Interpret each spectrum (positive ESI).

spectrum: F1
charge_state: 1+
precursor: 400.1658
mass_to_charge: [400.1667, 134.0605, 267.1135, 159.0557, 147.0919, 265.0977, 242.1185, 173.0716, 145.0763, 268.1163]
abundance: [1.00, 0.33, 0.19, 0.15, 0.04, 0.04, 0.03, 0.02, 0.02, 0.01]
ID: Ion C24H22N3O3+, likely [M+H]+ of C24H21N3O3; structure open. (p = 0.94). Retention time: 9.2 min.
Peak assignments: m/z 134.0605 C8H8NO+; m/z 145.0763 C9H9N2+; m/z 147.0919 C9H11N2+; m/z 159.0557 C9H7N2O+; m/z 173.0716 C10H9N2O+; m/z 242.1185 C15H16NO2+; m/z 265.0977 C16H13N2O2+; m/z 267.1135 C16H15N2O2+; m/z 400.1667 precursor

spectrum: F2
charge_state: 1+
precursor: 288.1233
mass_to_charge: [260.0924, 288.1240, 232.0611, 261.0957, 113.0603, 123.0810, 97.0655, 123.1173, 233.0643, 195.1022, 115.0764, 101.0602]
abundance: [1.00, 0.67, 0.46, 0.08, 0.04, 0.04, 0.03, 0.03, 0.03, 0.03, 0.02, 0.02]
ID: Formula C16H17NO4 ([M+H]+), rings plus double bonds: 9. No structure assigned. Retention time: 9.2 min.
Peak assignments: m/z 113.0603 C6H9O2+; m/z 232.0611 C12H10NO4+ (C4H8 lost); m/z 260.0924 C14H14NO4+ (C2H4 lost); m/z 288.1240 precursor

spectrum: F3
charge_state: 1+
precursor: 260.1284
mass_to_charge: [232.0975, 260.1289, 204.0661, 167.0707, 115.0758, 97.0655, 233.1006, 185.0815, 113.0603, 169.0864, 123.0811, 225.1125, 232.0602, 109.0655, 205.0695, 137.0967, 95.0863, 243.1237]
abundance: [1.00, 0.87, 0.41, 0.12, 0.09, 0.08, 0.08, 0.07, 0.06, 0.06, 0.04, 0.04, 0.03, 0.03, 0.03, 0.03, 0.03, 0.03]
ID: Ion C15H18NO3+, likely [M+H]+ of C15H17NO3; structure open. Likely class: Quinolines and derivatives. (p = 0.95). Retention time: 9.2 min.
Peak assignments: m/z 97.0655 C6H9O+; m/z 113.0603 C6H9O2+; m/z 115.0758 C6H11O2+; m/z 123.0811 C8H11O+; m/z 167.0707 C9H11O3+ (C6H7N lost); m/z 169.0864 C9H13O3+ (C6H5N lost); m/z 204.0661 C11H10NO3+ (C4H8 lost); m/z 232.0975 C13H14NO3+ (C2H4 lost); m/z 260.1289 precursor

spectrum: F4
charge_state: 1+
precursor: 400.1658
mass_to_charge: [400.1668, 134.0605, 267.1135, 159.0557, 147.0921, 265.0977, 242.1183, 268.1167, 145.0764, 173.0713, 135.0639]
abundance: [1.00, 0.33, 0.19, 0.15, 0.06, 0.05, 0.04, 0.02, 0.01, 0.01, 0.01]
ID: Ion C24H22N3O3+, likely [M+H]+ of C24H21N3O3; structure open. (p = 0.94). Retention time: 9.2 min.
Peak assignments: m/z 134.0605 C8H8NO+; m/z 145.0764 C9H9N2+; m/z 147.0921 C9H11N2+; m/z 159.0557 C9H7N2O+; m/z 173.0713 C10H9N2O+; m/z 242.1183 C15H16NO2+; m/z 265.0977 C16H13N2O2+; m/z 267.1135 C16H15N2O2+; m/z 400.1668 precursor

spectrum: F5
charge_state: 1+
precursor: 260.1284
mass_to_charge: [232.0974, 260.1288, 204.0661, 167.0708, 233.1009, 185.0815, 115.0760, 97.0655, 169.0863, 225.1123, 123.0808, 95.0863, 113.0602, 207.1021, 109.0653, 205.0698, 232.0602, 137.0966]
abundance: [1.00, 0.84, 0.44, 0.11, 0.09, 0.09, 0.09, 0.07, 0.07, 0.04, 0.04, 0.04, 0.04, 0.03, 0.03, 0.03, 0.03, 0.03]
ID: Ion C15H18NO3+, likely [M+H]+ of C15H17NO3; structure open. Likely class: Quinolines and derivatives. (p = 0.95). Retention time: 9.2 min.
Peak assignments: m/z 97.0655 C6H9O+; m/z 115.0760 C6H11O2+; m/z 167.0708 C9H11O3+ (C6H7N lost); m/z 169.0863 C9H13O3+ (C6H5N lost); m/z 204.0661 C11H10NO3+ (C4H8 lost); m/z 232.0974 C13H14NO3+ (C2H4 lost); m/z 260.1288 precursor

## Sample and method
Method: hydroxyl derivatization
Run type: blank
Dataset: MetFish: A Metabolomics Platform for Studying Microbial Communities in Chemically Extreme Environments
